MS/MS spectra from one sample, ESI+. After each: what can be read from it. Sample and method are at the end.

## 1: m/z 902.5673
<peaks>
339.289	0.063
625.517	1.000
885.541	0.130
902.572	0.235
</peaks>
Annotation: C47H85NO13P+; most likely C47H81O13P as [M+NH4]+. No structure assigned. Likely class: Glycerophospholipids. Elutes at 5.4 min.
Peak formulas, by exact mass: m/z 339.289 C21H39O3+; m/z 885.541 C47H82O13P+ (NH3 lost); m/z 902.572 C47H85NO13P+ precursor

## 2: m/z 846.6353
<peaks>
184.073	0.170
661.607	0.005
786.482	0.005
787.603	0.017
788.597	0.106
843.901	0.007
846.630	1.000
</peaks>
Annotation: Lipid: PC O-42:7 (C50H88NO7P, [M+H]+). Elutes at 7.0 min.
Peak formulas, by exact mass: m/z 184.073 C5H15NO4P+; m/z 787.603 C48H84O6P+ (C2H5NO lost); m/z 788.597 C47H83NO6P+ (C3H6O lost); m/z 846.630 C50H89NO7P+ precursor

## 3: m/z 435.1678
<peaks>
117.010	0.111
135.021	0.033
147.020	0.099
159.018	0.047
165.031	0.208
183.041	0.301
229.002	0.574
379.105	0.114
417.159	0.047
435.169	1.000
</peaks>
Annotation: C19H33O7P2+; most likely C19H32O7P2 as [M+H]+. No structure assigned. Likely class: Benzene and substituted derivatives. Elutes at 1.9 min.
Peak formulas, by exact mass: m/z 135.021 C4H8O3P+; m/z 147.020 C5H8O3P+; m/z 165.031 C5H10O4P+; m/z 229.002 C5H11O6P2+; m/z 379.105 C15H25O7P2+ (C4H8 lost); m/z 417.159 C19H31O6P2+ (H2O lost); m/z 435.169 C19H33O7P2+ precursor
Structure candidates for C19H32O7P2 [M+H]+, most likely first: CC(C)(C)c1ccc(OP2OCC(CO)(COP(O)O)CO2)c(C(C)(C)C)c1 (in silico) 20%; something else 80%

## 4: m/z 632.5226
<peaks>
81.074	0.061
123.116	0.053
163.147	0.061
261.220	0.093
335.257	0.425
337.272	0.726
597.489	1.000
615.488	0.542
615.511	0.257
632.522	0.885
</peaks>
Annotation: Composition C39H70NO5+; not identified further. Likely class: Glycerolipids. Elutes at 7.0 min.
Peak formulas, by exact mass: m/z 123.116 C9H15+; m/z 163.147 C12H19+; m/z 261.220 C18H29O+; m/z 335.257 C21H35O3+; m/z 337.272 C21H37O3+; m/z 597.489 C39H65O4+ (H2O + NH3 lost); m/z 632.522 C39H70NO5+ precursor

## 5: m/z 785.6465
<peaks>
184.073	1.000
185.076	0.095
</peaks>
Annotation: Level 3: SM 40:2;O2 | C45H89N2O6P | [M+H]+. Elutes at 7.0 min.
Peak formulas, by exact mass: m/z 184.073 C5H15NO4P+

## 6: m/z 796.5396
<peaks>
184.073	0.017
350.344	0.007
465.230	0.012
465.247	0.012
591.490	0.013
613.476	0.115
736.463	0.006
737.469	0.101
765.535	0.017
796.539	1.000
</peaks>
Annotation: [M+Na]+ of PC 34:2;O, C42H80NO9P. Elutes at 5.5 min.
Peak formulas, by exact mass: m/z 350.344 C23H44NO+; m/z 737.469 C39H71NaO9P+ (C3H9N lost); m/z 796.539 C42H80NNaO9P+ precursor

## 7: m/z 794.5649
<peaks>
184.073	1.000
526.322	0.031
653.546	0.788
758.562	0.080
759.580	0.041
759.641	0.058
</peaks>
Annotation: Composition C45H81NO8P+; not identified further. Likely class: Glycerophospholipids. Elutes at 7.1 min.
Peak formulas, by exact mass: m/z 184.073 C5H15NO4P+

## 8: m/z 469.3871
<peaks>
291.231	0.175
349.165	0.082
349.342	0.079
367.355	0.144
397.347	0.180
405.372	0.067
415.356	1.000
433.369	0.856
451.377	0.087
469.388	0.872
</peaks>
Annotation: C28H53O5+; most likely C28H52O5 as [M+H]+. No structure assigned. Elutes at 1.4 min.
Peak formulas, by exact mass: m/z 367.355 C24H47O2+ (C4H6O3 lost); m/z 397.347 C28H45O+ (H8O4 lost); m/z 405.372 C27H49O2+ (CH2O2 + H2O lost); m/z 415.356 C28H47O2+ (3 H2O lost); m/z 433.369 C28H49O3+ (2 H2O lost); m/z 451.377 C28H51O4+ (H2O lost); m/z 469.388 C28H53O5+ precursor

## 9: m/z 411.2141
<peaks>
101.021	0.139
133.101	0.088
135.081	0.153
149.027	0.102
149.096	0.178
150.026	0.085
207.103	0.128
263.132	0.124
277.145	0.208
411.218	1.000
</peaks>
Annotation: Unassigned. Elutes at 1.5 min.

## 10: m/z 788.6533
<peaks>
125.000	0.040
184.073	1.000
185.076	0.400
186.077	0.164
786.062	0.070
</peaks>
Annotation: [M+H]+ of PC O-37:1, C45H90NO7P. Elutes at 6.9 min.
Peak formulas, by exact mass: m/z 184.073 C5H15NO4P+

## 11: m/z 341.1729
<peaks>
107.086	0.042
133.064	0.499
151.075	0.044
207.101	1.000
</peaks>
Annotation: Best ion formula, uncertain: C21H25O4+. Elutes at 1.3 min.
Peak formulas, by exact mass: m/z 107.086 C8H11+; m/z 133.064 C9H9O+; m/z 151.075 C9H11O2+ (C12H14O2 lost); m/z 207.101 C12H15O3+ (C9H10O lost)

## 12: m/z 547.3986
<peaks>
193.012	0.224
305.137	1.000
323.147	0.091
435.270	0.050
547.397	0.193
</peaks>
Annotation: C33H54O6, seen as [M+H]+. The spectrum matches Tris(2-ethylhexyl)trimellitate, CCCCC(CC)COC(=O)c1ccc(C(=O)OCC(CC)CCCC)c(C(=O)OCC(CC)CCCC)c1 (MSI level 2). Stereochemistry is not determined. Belongs to Benzenoids > Benzene and substituted derivatives. Elutes at 6.8 min.
Peak formulas, by exact mass: m/z 193.012 C9H5O5+; m/z 305.137 C17H21O5+; m/z 323.147 C17H23O6+; m/z 547.397 C33H55O6+ precursor

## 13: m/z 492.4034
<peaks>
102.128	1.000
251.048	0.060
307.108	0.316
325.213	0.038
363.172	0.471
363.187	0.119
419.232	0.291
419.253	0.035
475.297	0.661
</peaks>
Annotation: Not annotated. Elutes at 3.5 min.

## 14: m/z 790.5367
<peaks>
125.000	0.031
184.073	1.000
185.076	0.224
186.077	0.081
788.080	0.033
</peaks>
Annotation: Composition C45H77NO8P+; not identified further. Likely class: Glycerophospholipids. Elutes at 7.3 min.
Peak formulas, by exact mass: m/z 184.073 C5H15NO4P+

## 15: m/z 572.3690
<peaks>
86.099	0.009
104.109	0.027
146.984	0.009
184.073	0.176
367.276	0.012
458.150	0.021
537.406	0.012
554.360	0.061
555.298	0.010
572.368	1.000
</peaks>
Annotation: [M+H]+ of LPC 22:4, C30H54NO7P. Elutes at 1.9 min.
Peak formulas, by exact mass: m/z 146.984 C4H4O4P+; m/z 184.073 C5H15NO4P+; m/z 554.360 C30H53NO6P+ (H2O lost); m/z 572.368 C30H55NO7P+ precursor

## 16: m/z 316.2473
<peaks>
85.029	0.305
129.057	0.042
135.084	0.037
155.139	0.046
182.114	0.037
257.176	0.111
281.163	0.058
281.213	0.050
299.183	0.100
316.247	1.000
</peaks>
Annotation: acylcarnitine; CAR 10:0; C17H33NO4; [M+H]+. Branching and the place of the chain on the backbone are not determined. Elutes at 0.5 min.
Peak formulas, by exact mass: m/z 85.029 C4H5O2+; m/z 257.176 C14H25O4+ (C3H9N lost); m/z 281.213 C17H29O3+ (H2O + NH3 lost); m/z 316.247 C17H34NO4+ precursor

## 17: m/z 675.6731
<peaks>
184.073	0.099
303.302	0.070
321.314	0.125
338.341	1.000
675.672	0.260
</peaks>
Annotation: Composition C44H87N2O2+; not identified further. Likely class: Fatty Acyls. Elutes at 4.6 min.
Peak formulas, by exact mass: m/z 303.302 C17H39N2O2+; m/z 321.314 C22H41O+; m/z 338.341 C22H44NO+; m/z 675.672 C44H87N2O2+ precursor

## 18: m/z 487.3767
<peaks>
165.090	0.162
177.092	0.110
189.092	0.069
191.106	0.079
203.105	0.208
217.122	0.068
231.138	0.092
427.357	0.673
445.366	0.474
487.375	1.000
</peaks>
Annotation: Composition C31H51O4+; not identified further. Likely class: Prenol lipids. Elutes at 4.9 min.
Peak formulas, by exact mass: m/z 165.090 C10H13O2+; m/z 189.092 C12H13O2+; m/z 191.106 C12H15O2+; m/z 203.105 C13H15O2+; m/z 217.122 C14H17O2+; m/z 231.138 C15H19O2+; m/z 427.357 C29H47O2+ (C2H4O2 lost); m/z 445.366 C29H49O3+ (C2H2O lost); m/z 487.375 C31H51O4+ precursor

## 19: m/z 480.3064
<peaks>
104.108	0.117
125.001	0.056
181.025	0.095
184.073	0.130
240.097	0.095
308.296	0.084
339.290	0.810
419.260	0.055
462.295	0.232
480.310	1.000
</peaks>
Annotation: Composition C23H47NO7P+; not identified further. Likely class: Glycerophospholipids. Elutes at 1.9 min.
Peak formulas, by exact mass: m/z 104.108 C5H14NO+; m/z 181.025 C5H10O5P+; m/z 184.073 C5H15NO4P+; m/z 308.296 C20H38NO+ (C3H9O6P lost); m/z 339.290 C21H39O3+ (C2H8NO4P lost); m/z 462.295 C23H45NO6P+ (H2O lost); m/z 480.310 C23H47NO7P+ precursor

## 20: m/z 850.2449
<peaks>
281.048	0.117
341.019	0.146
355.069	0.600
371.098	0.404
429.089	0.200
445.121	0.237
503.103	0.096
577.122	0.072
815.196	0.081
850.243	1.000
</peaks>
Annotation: No confident match or formula. Elutes at 6.2 min.

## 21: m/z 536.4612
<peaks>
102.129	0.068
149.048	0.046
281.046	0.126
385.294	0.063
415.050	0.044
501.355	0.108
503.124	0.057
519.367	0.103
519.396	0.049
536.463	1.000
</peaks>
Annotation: Unassigned. Elutes at 4.5 min.

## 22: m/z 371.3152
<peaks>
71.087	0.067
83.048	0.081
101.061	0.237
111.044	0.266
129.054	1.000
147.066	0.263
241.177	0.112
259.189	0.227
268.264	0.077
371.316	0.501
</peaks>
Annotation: Level 2: Di(2-ethylhexyl) adipate | C22H42O4 | [M+H]+ | CCCCC(CC)COC(=O)CCCCC(=O)OCC(CC)CCCC Isomers are not excluded. Class: Lipids and lipid-like molecules / Fatty Acyls. Elutes at 4.3 min.
Peak formulas, by exact mass: m/z 83.048 C5H7O+; m/z 101.061 C5H9O2+; m/z 111.044 C6H7O2+; m/z 129.054 C6H9O3+; m/z 147.066 C6H11O4+; m/z 259.189 C14H27O4+ (C8H16 lost); m/z 371.316 C22H43O4+ precursor

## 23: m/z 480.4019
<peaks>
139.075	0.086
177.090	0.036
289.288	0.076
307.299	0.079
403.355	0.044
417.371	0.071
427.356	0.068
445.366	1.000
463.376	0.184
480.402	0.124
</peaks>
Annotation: Best ion formula, uncertain: C29H54NO4+. Elutes at 5.1 min.
Peak formulas, by exact mass: m/z 139.075 C8H11O2+; m/z 289.288 C21H37+ (C8H17NO4 lost); m/z 307.299 C21H39O+ (C8H15NO3 lost); m/z 403.355 C27H47O2+ (C2H7NO2 lost); m/z 417.371 C28H49O2+ (CH5NO2 lost); m/z 427.356 C29H47O2+ (2 H2O + NH3 lost); m/z 445.366 C29H49O3+ (H2O + NH3 lost); m/z 463.376 C29H51O4+ (NH3 lost); m/z 480.402 C29H54NO4+ precursor

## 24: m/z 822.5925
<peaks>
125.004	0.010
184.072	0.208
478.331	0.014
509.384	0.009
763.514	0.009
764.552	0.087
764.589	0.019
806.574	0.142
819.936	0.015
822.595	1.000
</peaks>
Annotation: Precursor ion composition C47H85NO8P+; no structure assigned. Elutes at 6.1 min.
Peak formulas, by exact mass: m/z 184.072 C5H15NO4P+; m/z 478.331 C24H49NO6P+; m/z 764.589 C45H83NO6P+ (C2H2O2 lost); m/z 806.574 C46H81NO8P+ (CH4 lost); m/z 822.595 C47H85NO8P+ precursor

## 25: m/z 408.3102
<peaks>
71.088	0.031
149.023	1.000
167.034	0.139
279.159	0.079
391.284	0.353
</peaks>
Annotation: C24H42NO4+; most likely C24H38O4 as [M+NH4]+. No structure assigned. Elutes at 3.6 min.
Peak formulas, by exact mass: m/z 149.023 C8H5O3+; m/z 167.034 C8H7O4+; m/z 279.159 C16H23O4+ (C8H19N lost); m/z 391.284 C24H39O4+ (NH3 lost)
Structure candidates for C24H38O4 [M+NH4]+, most likely first: Bis(2-ethylhexyl) terephthalate, CCCCC(CC)COC(=O)c1ccc(C(=O)OCC(CC)CCCC)cc1 43%; bis(2-ethylhexyl) benzene-1,3-dicarboxylate, CCCCC(CC)COC(=O)c1cccc(C(=O)OCC(CC)CCCC)c1 5%; something else 52%

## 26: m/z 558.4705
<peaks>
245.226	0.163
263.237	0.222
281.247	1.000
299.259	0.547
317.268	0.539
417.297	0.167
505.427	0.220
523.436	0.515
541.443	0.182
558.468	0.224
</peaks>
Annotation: Best ion formula, uncertain: C32H64NO6+. Elutes at 1.9 min.
Peak formulas, by exact mass: m/z 245.226 C18H29+; m/z 263.237 C18H31O+; m/z 281.247 C18H33O2+; m/z 299.259 C18H35O3+; m/z 317.268 C18H37O4+; m/z 505.427 C32H57O4+ (2 H2O + NH3 lost); m/z 523.436 C32H59O5+ (H2O + NH3 lost); m/z 541.443 C32H61O6+ (NH3 lost); m/z 558.468 C32H64NO6+ precursor

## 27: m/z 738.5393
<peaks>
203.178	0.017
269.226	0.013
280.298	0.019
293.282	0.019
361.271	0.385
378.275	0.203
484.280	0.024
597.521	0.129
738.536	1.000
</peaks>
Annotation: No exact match. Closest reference: PE O-36:5 ([M+H]+ 724.5276), shifted by +14.0157 (+CH2). Formula C42H76NO7P, [M+H]+. Likely change: one more CH2 (methylated form or homolog). The scaffold is a hypothesis. Elutes at 7.0 min.
Peak formulas, by exact mass: m/z 269.226 C20H29+; m/z 280.298 C19H38N+; m/z 293.282 C20H37O+; m/z 361.271 C23H37O3+; m/z 378.275 C19H41NO4P+; m/z 484.280 C25H43NO6P+; m/z 597.521 C40H69O3+ (C2H8NO4P lost); m/z 738.536 C42H77NO7P+ precursor

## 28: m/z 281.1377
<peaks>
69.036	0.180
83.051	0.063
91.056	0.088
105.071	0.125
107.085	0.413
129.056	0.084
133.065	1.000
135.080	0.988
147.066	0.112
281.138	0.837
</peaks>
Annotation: Composition C15H21O5+; not identified further. Elutes at 0.8 min.
Peak formulas, by exact mass: m/z 105.071 C8H9+ (C7H12O5 lost); m/z 107.085 C8H11+ (C7H10O5 lost); m/z 129.056 C6H9O3+ (C9H12O2 lost); m/z 133.065 C9H9O+ (C6H12O4 lost); m/z 135.080 C9H11O+ (C6H10O4 lost); m/z 147.066 C6H11O4+ (C9H10O lost); m/z 281.138 C15H21O5+ precursor

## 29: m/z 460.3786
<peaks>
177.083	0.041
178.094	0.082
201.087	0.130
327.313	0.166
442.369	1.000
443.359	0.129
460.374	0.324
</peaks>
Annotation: Composition C29H50NO3+; not identified further. Elutes at 5.0 min.
Peak formulas, by exact mass: m/z 442.369 C29H48NO2+ (H2O lost); m/z 460.374 C29H50NO3+ precursor

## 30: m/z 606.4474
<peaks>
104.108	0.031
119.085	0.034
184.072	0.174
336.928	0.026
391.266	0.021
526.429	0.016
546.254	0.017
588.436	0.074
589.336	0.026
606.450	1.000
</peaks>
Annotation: [M+H]+ of LPC 24:1, C32H64NO7P. Elutes at 4.3 min.
Peak formulas, by exact mass: m/z 119.085 C9H11+; m/z 184.072 C9H12O4+•; m/z 588.436 C32H63NO6P+ (H2O lost); m/z 606.450 C32H65NO7P+ precursor

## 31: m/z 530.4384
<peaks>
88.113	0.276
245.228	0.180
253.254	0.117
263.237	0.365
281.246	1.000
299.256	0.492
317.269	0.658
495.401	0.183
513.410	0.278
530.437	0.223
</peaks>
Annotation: Composition C30H60NO6+; not identified further. Elutes at 1.2 min.
Peak formulas, by exact mass: m/z 245.228 C18H29+; m/z 263.237 C18H31O+; m/z 281.246 C18H33O2+; m/z 299.256 C18H35O3+; m/z 317.269 C18H37O4+; m/z 495.401 C30H55O5+ (H2O + NH3 lost); m/z 530.437 C30H60NO6+ precursor

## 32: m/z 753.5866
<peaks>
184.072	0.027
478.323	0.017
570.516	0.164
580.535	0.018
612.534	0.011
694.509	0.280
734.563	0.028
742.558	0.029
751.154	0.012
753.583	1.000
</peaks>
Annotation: [M+Na]+ of SM 36:1;O2, C41H83N2O6P. Elutes at 6.6 min.
Peak formulas, by exact mass: m/z 478.323 C22H50NNaO6P+; m/z 694.509 C38H74NNaO6P+ (C3H9N lost); m/z 753.583 C41H83N2NaO6P+ precursor

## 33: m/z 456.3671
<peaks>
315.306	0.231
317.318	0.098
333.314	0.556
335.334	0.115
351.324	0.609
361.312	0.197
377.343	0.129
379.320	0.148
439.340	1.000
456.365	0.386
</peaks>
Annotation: C26H50NO5+; most likely C26H46O5 as [M+NH4]+. No structure assigned. Elutes at 4.0 min.
Peak formulas, by exact mass: m/z 315.306 C23H39+ (C3H11NO5 lost); m/z 333.314 C23H41O+ (C3H9NO4 lost); m/z 351.324 C23H43O2+ (C3H7NO3 lost); m/z 361.312 C24H41O2+ (C2H9NO3 lost); m/z 377.343 C25H45O2+ (CH5NO3 lost); m/z 379.320 C24H43O3+ (C2H7NO2 lost); m/z 439.340 C26H47O5+ (NH3 lost); m/z 456.365 C26H50NO5+ precursor
Structure candidates for C26H46O5 [M+NH4]+, most likely first: CCCCCCCCCCCCCCCCCC=C1CC(CO)(COC(C)=O)OC1=O 46%; something else 54%

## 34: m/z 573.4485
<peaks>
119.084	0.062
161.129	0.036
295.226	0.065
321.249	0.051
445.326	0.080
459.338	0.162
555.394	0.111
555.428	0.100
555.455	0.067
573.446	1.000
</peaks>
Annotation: Unassigned. Elutes at 3.5 min.

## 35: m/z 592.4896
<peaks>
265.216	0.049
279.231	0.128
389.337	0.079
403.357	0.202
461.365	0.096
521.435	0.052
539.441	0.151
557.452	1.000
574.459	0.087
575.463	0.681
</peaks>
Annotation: C36H66NO5+; most likely C36H62O5 as [M+NH4]+. No structure assigned. Elutes at 2.6 min.
Peak formulas, by exact mass: m/z 265.216 C17H29O2+; m/z 279.231 C18H31O2+; m/z 403.357 C27H47O2+ (C9H19NO3 lost); m/z 461.365 C29H49O4+ (C7H17NO lost); m/z 521.435 C36H57O2+ (H9NO3 lost); m/z 539.441 C36H59O3+ (2 H2O + NH3 lost); m/z 557.452 C36H61O4+ (H2O + NH3 lost); m/z 575.463 C36H63O5+ (NH3 lost)

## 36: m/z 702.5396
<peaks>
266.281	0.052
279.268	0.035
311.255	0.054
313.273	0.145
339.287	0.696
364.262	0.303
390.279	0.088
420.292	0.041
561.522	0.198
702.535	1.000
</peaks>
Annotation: C39H76NO7P, [M+H]+: PE O-34:2 or an isomer (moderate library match). Compound class: ether phosphatidylethanolamine. Elutes at 7.2 min.
Peak formulas, by exact mass: m/z 313.273 C19H37O3+; m/z 339.287 C21H39O3+; m/z 702.535 C39H77NO7P+ precursor

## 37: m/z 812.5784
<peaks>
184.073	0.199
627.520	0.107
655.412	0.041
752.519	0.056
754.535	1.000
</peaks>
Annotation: No confident match or formula. Elutes at 5.6 min.

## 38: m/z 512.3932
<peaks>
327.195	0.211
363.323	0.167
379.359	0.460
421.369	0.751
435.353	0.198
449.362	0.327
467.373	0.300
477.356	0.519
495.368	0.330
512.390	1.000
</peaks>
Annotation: Composition C29H54NO6+; not identified further. Elutes at 3.9 min.
Peak formulas, by exact mass: m/z 363.323 C24H43O2+ (C5H11NO4 lost); m/z 379.359 C25H47O2+ (C4H7NO4 lost); m/z 421.369 C27H49O3+ (C2H5NO3 lost); m/z 449.362 C28H49O4+ (CH5NO2 lost); m/z 467.373 C28H51O5+ (CH3NO lost); m/z 477.356 C29H49O5+ (H2O + NH3 lost); m/z 495.368 C29H51O6+ (NH3 lost); m/z 512.390 C29H54NO6+ precursor

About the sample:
Source: Homo sapiens
This injection: clinical group: metabolic syndrome; time: visit 1; material: plasma
Project: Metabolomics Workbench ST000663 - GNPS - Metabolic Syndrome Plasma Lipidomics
